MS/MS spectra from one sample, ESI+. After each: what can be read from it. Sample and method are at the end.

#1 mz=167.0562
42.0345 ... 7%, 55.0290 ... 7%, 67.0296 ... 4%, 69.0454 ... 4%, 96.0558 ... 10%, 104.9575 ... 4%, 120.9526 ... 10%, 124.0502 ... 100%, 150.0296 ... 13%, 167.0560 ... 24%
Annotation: C6H7N4O2+; most likely C6H6N4O2 as [M+H]+. No structure assigned. Likely class: Imidazopyrimidines. Confidence 0.98. Elutes at 4.1 min.
Peaks:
  167.0560 C6H7N4O2+ precursor
  150.0296 C6H4N3O2+ (loss of NH3)
  124.0502 C5H6N3O+ (loss of HNCO)
  96.0558 C4H6N3+ (loss of C2HNO2)
  67.0296 C3H3N2+
  55.0290 C2H3N2+
  42.0345 C2H4N+
Ranked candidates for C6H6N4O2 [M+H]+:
  9-Methylxanthine, Cn1cnc2c(=O)[nH]c(=O)[nH]c21 6%
  7-methylxanthine, Cn1cnc2nc(O)nc(O)c21 5%
  5-amino-3-methylimidazo[4,5-d][1,3]oxazin-7-one, Cn1cnc2c(=O)oc(N)nc21 4%
  not listed 85%

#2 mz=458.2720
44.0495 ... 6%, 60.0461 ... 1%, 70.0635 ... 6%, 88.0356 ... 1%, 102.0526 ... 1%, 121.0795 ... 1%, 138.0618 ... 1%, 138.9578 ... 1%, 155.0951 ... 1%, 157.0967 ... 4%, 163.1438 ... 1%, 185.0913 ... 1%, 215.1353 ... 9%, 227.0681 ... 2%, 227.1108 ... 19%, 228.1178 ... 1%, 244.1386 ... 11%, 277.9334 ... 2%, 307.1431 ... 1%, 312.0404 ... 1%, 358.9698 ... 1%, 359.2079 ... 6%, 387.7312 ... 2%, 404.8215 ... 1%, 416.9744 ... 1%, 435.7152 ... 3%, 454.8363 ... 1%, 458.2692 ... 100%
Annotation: C19H36N7O6+; most likely C19H35N7O6 as [M+H]+. No structure assigned. Likely class: Polypeptides. Confidence 0.92. Elutes at 4.5 min.
Peaks:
  458.2692 C19H36N7O6+ precursor
  244.1386 C9H18N5O3+
  228.1178 C6H18N3O6+
  227.0681 C10H7N6O+
  163.1438 C7H19N2O2+
  157.0967 C7H13N2O2+
  44.0495 C2H6N+
Ranked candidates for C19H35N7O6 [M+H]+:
  CC(C)C(NC(=O)C1CCCN1C(=O)C(CCCNC(=N)N)NC(=O)C(N)CO)C(=O)O (in silico) 20%
  not listed 80%

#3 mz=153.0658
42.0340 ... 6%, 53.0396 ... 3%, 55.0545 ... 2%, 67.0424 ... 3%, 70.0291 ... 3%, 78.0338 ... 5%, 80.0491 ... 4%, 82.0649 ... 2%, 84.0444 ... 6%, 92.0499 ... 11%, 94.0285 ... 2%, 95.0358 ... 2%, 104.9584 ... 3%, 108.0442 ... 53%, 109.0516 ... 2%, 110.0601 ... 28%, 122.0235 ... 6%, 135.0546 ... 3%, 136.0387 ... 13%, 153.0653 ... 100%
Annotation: Level 2: N1-Methyl-2-pyridone-5-carboxamide | C7H8N2O2 | [M+H]+ | Cn1cc(C(=N)O)ccc1=O. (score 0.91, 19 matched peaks). Elutes at 3.4 min.
Peaks:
  153.0653 C7H9N2O2+ precursor
  136.0387 C7H6NO2+ (loss of NH3)
  135.0546 C7H7N2O+ (loss of H2O)
  122.0235 C6H4NO2+ (loss of CH5N)
  110.0601 C6H8NO+ (loss of HNCO)
  108.0442 C6H6NO+ (loss of CH3NO)
  94.0285 C5H4NO+ (loss of C2H5NO)
  92.0499 C6H6N+ (loss of CH3NO2)
  84.0444 C4H6NO+ (loss of C3H3NO)
  82.0649 C5H8N+ (loss of C2HNO2)
  80.0491 C5H6N+ (loss of C2H3NO2)
  78.0338 C5H4N+ (loss of C2H5NO2)
  70.0291 C3H4NO+ (loss of C4H5NO)
  55.0545 C4H7+ (loss of C3H2N2O2)
  53.0396 C4H5+
  42.0340 C2H4N+

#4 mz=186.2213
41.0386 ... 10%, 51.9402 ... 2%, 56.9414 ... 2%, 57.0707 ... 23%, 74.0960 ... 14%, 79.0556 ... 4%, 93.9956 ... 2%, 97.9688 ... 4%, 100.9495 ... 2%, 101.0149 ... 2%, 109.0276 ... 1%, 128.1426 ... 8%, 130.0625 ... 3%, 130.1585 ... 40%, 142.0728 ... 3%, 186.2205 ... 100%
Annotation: The ion is C12H28N+. Likely class: Organonitrogen compounds. Confidence 1.00. Elutes at 4.1 min.
Peaks:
  186.2205 C12H28N+ precursor
  130.1585 C8H20N+ (loss of C4H8)
  128.1426 C8H18N+ (loss of C4H10)
  74.0960 C4H12N+
  57.0707 C4H9+
  41.0386 C3H5+

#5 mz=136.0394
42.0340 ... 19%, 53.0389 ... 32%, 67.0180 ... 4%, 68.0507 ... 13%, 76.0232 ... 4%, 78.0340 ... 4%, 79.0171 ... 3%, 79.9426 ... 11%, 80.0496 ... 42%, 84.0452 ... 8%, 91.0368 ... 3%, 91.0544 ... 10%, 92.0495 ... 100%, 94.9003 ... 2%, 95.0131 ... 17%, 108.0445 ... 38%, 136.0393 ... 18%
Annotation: The ion is C7H6NO2+. Confidence 1.00. Elutes at 3.4 min.
Peaks:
  136.0393 C7H6NO2+ precursor
  108.0445 C6H6NO+ (loss of CO)
  95.0131 C5H3O2+ (loss of C2H3N)
  92.0495 C6H6N+ (loss of CO2)
  80.0496 C5H6N+ (loss of C2O2)
  78.0340 C5H4N+ (loss of C2H2O2)
  67.0180 C4H3O+ (loss of C3H3NO)
  53.0389 C4H5+ (loss of C3HNO2)

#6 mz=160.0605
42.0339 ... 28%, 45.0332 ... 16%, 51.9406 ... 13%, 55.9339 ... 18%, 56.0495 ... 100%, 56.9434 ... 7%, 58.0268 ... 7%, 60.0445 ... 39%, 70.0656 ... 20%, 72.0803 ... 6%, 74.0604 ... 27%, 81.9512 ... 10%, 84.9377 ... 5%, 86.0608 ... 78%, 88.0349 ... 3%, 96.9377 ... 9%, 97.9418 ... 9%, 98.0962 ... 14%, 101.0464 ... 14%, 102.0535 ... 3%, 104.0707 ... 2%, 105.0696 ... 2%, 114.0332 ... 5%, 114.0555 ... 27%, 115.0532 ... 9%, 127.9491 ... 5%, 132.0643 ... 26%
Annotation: C6H10NO4+; most likely C6H9NO4 as [M+H]+. No structure assigned. Likely class: Carboxylic acids and derivatives. Confidence 0.93. Elutes at 4.0 min.
Peaks:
  132.0643 C5H10NO3+ (loss of CO)
  114.0555 C5H8NO2+ (loss of CH2O2)
  86.0608 C4H8NO+ (loss of C2H2O3)
  74.0604 C3H8NO+ (loss of C3H2O3)
  72.0803 C4H10N+ (loss of C2O4)
  70.0656 C4H8N+ (loss of C2H2O4)
  60.0445 C2H6NO+
  56.0495 C3H6N+
  45.0332 C2H5O+
  42.0339 C2H4N+
Ranked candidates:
  2-(2-oxomorpholin-4-yl)acetic acid, O=C(O)CN1CCOC(=O)C1 as [M+H]+ 16%
  N-(2-hydroxyethyl)iminodiacetic acid, O=C(O)CN(CCO)CC(=O)O as [M+H-H2O]+ 16%
  4-(2-hydroxyethyl)morpholine-2,5-dione, O=C1CN(CCO)C(=O)CO1 as [M+H]+ 7%
  not listed 61%

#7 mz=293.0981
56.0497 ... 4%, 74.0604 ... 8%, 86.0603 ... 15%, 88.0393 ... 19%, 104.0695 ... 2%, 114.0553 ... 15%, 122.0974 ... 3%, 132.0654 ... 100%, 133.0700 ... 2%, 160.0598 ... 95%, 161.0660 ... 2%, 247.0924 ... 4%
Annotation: Putatively EDTA (C10H16N2O8, [M+H]+): O=C(O)CN(CCN(CC(=O)O)CC(=O)O)CC(=O)O. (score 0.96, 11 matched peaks). Elutes at 4.6 min.
Peaks:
  247.0924 C9H15N2O6+ (loss of CH2O2)
  160.0598 C6H10NO4+ (piece *CCN(CC(=O)O)CC(=O)O)
  132.0654 C5H10NO3+
  114.0553 C5H8NO2+
  104.0695 C4H10NO2+
  88.0393 C3H6NO2+
  86.0603 C4H8NO+
  74.0604 C3H8NO+
  56.0497 C3H6N+

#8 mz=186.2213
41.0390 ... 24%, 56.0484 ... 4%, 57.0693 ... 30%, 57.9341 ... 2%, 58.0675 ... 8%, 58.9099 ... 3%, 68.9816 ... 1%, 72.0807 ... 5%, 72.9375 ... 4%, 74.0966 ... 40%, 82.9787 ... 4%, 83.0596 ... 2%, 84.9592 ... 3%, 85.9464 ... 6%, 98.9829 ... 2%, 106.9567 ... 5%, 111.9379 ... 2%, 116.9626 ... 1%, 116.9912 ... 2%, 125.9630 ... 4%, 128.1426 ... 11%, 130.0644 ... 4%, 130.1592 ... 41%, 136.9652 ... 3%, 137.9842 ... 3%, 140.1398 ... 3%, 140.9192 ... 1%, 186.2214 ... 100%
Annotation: The ion is C12H28N+. Likely class: Organonitrogen compounds. Confidence 1.00. Elutes at 3.5 min.
Peaks:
  186.2214 C12H28N+ precursor
  130.1592 C8H20N+ (loss of C4H8)
  128.1426 C8H18N+ (loss of C4H10)
  74.0966 C4H12N+
  72.0807 C4H10N+
  57.0693 C4H9+
  41.0390 C3H5+

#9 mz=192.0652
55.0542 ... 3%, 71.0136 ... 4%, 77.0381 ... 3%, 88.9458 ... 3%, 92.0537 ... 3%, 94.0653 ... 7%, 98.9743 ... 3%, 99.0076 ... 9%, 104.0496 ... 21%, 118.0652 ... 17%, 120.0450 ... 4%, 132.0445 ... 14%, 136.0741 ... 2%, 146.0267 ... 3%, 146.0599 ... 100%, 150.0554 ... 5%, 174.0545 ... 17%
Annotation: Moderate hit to (2-oxo-2,3-dihydro-1H-indol-3-yl)acetic acid, O=C(O)CC1C(=O)Nc2ccccc21; C10H9NO3 as [M+H]+. The formula is firmer than the structure. Ambiguous: O=C(O)Cc1c(O)[nH]c2ccccc12 fits too. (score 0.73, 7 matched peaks). Elutes at 3.8 min.
Peaks:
  174.0545 C10H8NO2+ (loss of H2O)
  146.0599 C9H8NO+ (loss of CH2O2)
  132.0445 C8H6NO+ (loss of C2H4O2)
  118.0652 C8H8N+ (loss of C2H2O3)
  104.0496 C7H6N+ (loss of C3H4O3)
  77.0381 C6H5+

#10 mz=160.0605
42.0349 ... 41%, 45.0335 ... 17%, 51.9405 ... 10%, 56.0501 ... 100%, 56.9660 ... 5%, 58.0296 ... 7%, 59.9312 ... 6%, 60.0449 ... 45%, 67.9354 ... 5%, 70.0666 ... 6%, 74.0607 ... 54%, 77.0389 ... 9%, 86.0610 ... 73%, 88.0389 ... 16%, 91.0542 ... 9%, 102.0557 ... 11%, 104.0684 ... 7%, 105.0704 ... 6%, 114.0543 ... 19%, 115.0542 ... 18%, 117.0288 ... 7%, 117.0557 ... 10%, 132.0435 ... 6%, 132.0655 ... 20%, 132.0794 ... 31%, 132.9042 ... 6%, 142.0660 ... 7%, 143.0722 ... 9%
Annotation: The ion is C6H10NO4+. Likely class: Carboxylic acids and derivatives. Confidence 0.99. Elutes at 3.3 min.
Peaks:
  132.0655 C5H10NO3+ (loss of CO)
  117.0557 C5H9O3+ (loss of HNCO)
  114.0543 C5H8NO2+ (loss of CH2O2)
  102.0557 C4H8NO2+ (loss of C2H2O2)
  88.0389 C3H6NO2+ (loss of C3H4O2)
  86.0610 C4H8NO+ (loss of C2H2O3)
  74.0607 C3H8NO+ (loss of C3H2O3)
  60.0449 C2H6NO+
  58.0296 C2H4NO+
  56.0501 C3H6N+
  45.0335 C2H5O+
  42.0349 C2H4N+

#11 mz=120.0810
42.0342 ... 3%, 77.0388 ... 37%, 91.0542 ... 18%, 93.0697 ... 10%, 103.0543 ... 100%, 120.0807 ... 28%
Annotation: The ion is C8H10N+. Confidence 1.00. Elutes at 4.2 min.
Peaks:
  120.0807 C8H10N+ precursor
  103.0543 C8H7+ (loss of NH3)
  93.0697 C7H9+ (loss of HCN)
  91.0542 C7H7+ (loss of CH3N)
  77.0388 C6H5+ (loss of C2H5N)

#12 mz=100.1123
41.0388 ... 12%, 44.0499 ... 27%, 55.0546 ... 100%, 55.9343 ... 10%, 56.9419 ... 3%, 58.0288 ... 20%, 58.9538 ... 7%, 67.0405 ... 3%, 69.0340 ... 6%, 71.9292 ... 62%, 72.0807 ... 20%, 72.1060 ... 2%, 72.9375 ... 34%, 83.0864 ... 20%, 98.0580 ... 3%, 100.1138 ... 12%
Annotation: C6H14N+; most likely C6H13N as [M+H]+. No structure assigned. Confidence 0.96. Elutes at 3.7 min.
Peaks:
  83.0864 C6H11+ (loss of NH3)
  72.0807 C4H10N+ (loss of C2H4)
  55.0546 C4H7+ (loss of C2H7N)
  44.0499 C2H6N+ (loss of C4H8)
  41.0388 C3H5+ (loss of C3H9N)
Ranked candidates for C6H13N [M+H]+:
  CC1CCCCN1 23%
  4-Methylpiperidine, CC1CCNCC1 6%
  Hexamethyleneimine, C1CCCNCC1 5%
  Cyclohexylamine, NC1CCCCC1 5%
  not listed 61%

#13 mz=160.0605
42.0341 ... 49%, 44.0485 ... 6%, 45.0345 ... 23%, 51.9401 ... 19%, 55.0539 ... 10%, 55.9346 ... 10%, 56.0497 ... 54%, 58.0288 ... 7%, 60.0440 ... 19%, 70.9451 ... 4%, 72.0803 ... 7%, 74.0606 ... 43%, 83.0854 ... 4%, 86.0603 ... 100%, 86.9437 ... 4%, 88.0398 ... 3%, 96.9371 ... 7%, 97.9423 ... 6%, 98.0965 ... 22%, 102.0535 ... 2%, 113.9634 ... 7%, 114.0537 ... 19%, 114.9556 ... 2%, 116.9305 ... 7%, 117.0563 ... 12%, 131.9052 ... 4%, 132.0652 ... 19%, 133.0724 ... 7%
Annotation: The ion is C6H10NO4+. Confidence 0.99. Elutes at 4.0 min.
Peaks:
  132.0652 C5H10NO3+ (loss of CO)
  114.0537 C5H8NO2+ (loss of CH2O2)
  86.0603 C4H8NO+ (loss of C2H2O3)
  74.0606 C3H8NO+ (loss of C3H2O3)
  72.0803 C4H10N+ (loss of C2O4)
  60.0440 C2H6NO+
  58.0288 C2H4NO+
  56.0497 C3H6N+
  55.0539 C4H7+
  45.0345 C2H5O+
  44.0485 C2H6N+
  42.0341 C2H4N+

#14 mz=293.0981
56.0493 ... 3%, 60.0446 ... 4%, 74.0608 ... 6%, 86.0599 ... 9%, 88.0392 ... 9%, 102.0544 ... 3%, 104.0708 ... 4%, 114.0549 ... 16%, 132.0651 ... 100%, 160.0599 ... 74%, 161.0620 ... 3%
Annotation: Putatively EDTA (C10H16N2O8, [M+H]+): O=C(O)CN(CCN(CC(=O)O)CC(=O)O)CC(=O)O. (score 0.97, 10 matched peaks). Elutes at 3.7 min.
Peaks:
  160.0599 C6H10NO4+ (piece *CCN(CC(=O)O)CC(=O)O)
  132.0651 C5H10NO3+
  114.0549 C5H8NO2+
  104.0708 C4H10NO2+
  102.0544 C4H8NO2+
  88.0392 C3H6NO2+
  86.0599 C4H8NO+
  74.0608 C3H8NO+
  60.0446 C2H6NO+
  56.0493 C3H6N+

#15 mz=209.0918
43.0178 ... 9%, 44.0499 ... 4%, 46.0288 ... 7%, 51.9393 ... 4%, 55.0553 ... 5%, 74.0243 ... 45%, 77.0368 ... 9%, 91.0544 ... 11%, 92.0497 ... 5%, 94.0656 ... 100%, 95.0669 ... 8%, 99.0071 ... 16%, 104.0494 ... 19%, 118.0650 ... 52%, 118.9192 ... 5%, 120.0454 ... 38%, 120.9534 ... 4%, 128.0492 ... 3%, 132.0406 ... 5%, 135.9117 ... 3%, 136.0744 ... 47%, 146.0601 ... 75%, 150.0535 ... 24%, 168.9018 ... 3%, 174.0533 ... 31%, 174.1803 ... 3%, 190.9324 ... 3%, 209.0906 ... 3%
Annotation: [M+H]+ of Kynurenine (C10H12N2O3); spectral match. Nc1ccccc1C(=O)CC(N)C(=O)O. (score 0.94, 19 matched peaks). Elutes at 3.9 min.
Peaks:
  209.0906 C10H13N2O3+ precursor
  150.0535 C8H8NO2+ (loss of C2H5NO)
  146.0601 C9H8NO+ (loss of CH5NO2)
  136.0744 C8H10NO+ (piece *CC(=O)c1ccccc1N)
  128.0492 C9H6N+ (loss of CH7NO3)
  120.0454 C7H6NO+ (piece *C(=O)c1ccccc1N)
  118.0650 C8H8N+ (loss of C2H5NO3)
  104.0494 C7H6N+
  99.0071 C4H3O3+
  94.0656 C6H8N+ (piece *c1ccccc1N)
  92.0497 C6H6N+ (piece *c1ccccc1N)
  91.0544 C7H7+
  74.0243 C2H4NO2+
  46.0288 CH4NO+
  44.0499 C2H6N+
  43.0178 C2H3O+

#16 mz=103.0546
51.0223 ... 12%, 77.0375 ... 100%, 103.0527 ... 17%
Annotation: The ion is C8H7+. Confidence 0.99. Elutes at 4.2 min.
Peaks:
  77.0375 C6H5+ (loss of C2H2)
  51.0223 C4H3+ (loss of C4H4)

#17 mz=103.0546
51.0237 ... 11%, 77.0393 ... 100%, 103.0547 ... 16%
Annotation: The ion is C8H7+. Confidence 0.99. Elutes at 4.3 min.
Peaks:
  103.0547 C8H7+ precursor
  77.0393 C6H5+ (loss of C2H2)
  51.0237 C4H3+ (loss of C4H4)

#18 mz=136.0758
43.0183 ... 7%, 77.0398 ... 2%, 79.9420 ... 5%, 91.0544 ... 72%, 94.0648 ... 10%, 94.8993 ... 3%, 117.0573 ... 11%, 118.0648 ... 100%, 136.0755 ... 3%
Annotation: The ion is C8H10NO+. Likely class: Organooxygen compounds. Confidence 1.00. Elutes at 3.8 min.
Peaks:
  136.0755 C8H10NO+ precursor
  118.0648 C8H8N+ (loss of H2O)
  94.0648 C6H8N+ (loss of C2H2O)
  91.0544 C7H7+ (loss of CH3NO)
  43.0183 C2H3O+ (loss of C6H7N)

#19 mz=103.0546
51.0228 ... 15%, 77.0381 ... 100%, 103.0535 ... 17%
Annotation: The ion is C8H7+. Confidence 0.99. Elutes at 4.4 min.
Peaks:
  103.0535 C8H7+ precursor
  77.0381 C6H5+ (loss of C2H2)
  51.0228 C4H3+ (loss of C4H4)

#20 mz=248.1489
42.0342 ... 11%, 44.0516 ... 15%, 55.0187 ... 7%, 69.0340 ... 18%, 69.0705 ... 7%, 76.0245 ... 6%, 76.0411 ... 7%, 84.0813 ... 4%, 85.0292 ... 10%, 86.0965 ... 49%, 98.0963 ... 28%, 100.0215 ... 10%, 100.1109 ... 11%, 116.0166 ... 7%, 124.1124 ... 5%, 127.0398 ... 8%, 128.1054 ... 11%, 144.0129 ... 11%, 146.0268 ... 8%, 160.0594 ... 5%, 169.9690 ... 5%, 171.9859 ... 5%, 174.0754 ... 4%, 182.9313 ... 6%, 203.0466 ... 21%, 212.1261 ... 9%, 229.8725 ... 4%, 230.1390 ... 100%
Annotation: C11H22NO5+; most likely C11H21NO5 as [M+H]+. No structure assigned. Confidence 0.79. Elutes at 3.3 min.
Peaks:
  230.1390 C11H20NO4+ (loss of H2O)
  212.1261 C11H18NO3+ (loss of 2 H2O)
  160.0594 C6H10NO4+ (loss of C5H12O)
  127.0398 C6H7O3+
  124.1124 C8H14N+
  100.1109 C6H14N+
  98.0963 C6H12N+
  86.0965 C5H12N+
  85.0292 C4H5O2+
  69.0705 C5H9+
  69.0340 C4H5O+
  55.0187 C3H3O+
  42.0342 C2H4N+
Ranked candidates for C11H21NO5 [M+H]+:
  OCC1OC(O)(CN2CCCCC2)C(O)C1O 23%
  2-(hydroxymethyl)-6-piperidin-1-yloxane-3,4,5-triol, OCC1OC(N2CCCCC2)C(O)C(O)C1O 11%
  not listed 66%

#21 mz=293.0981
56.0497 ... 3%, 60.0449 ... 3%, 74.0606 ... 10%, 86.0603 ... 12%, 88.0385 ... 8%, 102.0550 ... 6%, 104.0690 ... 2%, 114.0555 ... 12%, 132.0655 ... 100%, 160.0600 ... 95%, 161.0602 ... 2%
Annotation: EDTA, C10H16N2O8, [M+H]+, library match (level 2). SMILES O=C(O)CN(CCN(CC(=O)O)CC(=O)O)CC(=O)O. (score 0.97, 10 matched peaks). Elutes at 3.7 min.
Peaks:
  160.0600 C6H10NO4+ (piece *CCN(CC(=O)O)CC(=O)O)
  132.0655 C5H10NO3+
  114.0555 C5H8NO2+
  102.0550 C4H8NO2+
  88.0385 C3H6NO2+
  86.0603 C4H8NO+
  74.0606 C3H8NO+
  60.0449 C2H6NO+
  56.0497 C3H6N+

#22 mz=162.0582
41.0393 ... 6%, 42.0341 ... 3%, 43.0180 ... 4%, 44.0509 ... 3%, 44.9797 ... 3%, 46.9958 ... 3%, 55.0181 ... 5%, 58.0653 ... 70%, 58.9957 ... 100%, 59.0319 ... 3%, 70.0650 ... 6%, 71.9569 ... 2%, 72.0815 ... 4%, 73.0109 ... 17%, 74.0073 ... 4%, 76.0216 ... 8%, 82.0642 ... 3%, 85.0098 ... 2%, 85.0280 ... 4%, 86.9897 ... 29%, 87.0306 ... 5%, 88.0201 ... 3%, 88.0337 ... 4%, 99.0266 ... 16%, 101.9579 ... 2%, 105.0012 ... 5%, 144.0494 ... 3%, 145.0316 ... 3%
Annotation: C6H12NO2S+; most likely C6H11NO2S as [M+H]+. No structure assigned. Likely class: Carboxylic acids and derivatives. Confidence 0.96. Elutes at 3.3 min.
Peaks:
  105.0012 C3H5O2S+ (loss of C3H7N)
  99.0266 C5H7S+ (loss of CH5NO2)
  86.9897 C3H3OS+ (loss of C3H9NO)
  76.0216 C2H6NS+ (loss of C4H6O2)
  73.0109 C3H5S+ (loss of C3H7NO2)
  72.0815 C4H10N+ (loss of C2H2O2S)
  70.0650 C4H8N+ (loss of C2H4O2S)
  58.9957 C2H3S+
  58.0653 C3H8N+
  55.0181 C3H3O+
  43.0180 C2H3O+
  41.0393 C3H5+
Ranked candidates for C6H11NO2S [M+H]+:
  CC1(C)NC(C(=O)O)CS1 29%
  2-ethyl-1,3-thiazolidine-4-carboxylic acid, CCC1NC(C(=O)O)CS1 24%
  6-methylthiomorpholine-3-carboxylic acid, CC1CNC(C(=O)O)CS1 4%
  not listed 43%

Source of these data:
Organism: Homo sapiens
Instrument: 6545 Q-TOF LC/MS
Study: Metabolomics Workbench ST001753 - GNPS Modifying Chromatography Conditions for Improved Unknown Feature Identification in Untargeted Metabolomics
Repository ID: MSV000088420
